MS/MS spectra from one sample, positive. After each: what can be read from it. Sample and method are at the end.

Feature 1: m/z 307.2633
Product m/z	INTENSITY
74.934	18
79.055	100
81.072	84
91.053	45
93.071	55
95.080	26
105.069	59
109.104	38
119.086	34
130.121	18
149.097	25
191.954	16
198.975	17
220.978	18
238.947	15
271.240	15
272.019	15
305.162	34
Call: Assigned ions: 81.072 C6H9+, 79.055 C6H7+. Composition C20H35O2+; not identified further. tR 4.3 min.

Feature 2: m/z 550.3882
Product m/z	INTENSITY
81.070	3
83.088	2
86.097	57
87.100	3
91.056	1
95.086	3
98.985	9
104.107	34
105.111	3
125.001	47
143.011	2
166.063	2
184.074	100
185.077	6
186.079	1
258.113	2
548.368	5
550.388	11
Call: Assigned ions: 125.001 C2H6O4P+, 104.107 C5H14NO+, 98.985 H4O4P+, 86.097 C5H12N+. Level 3: LPC 20:1 | C28H56NO7P | [M+H]+. tR 4.4 min.

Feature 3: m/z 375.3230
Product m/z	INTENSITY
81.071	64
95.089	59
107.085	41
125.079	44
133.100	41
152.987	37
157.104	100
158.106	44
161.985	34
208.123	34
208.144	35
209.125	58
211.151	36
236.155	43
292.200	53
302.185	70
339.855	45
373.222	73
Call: Unassigned. tR 4.4 min.

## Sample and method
Organism: Mus musculus
MS platform: maXis
Run details: material: footpad tissue
Data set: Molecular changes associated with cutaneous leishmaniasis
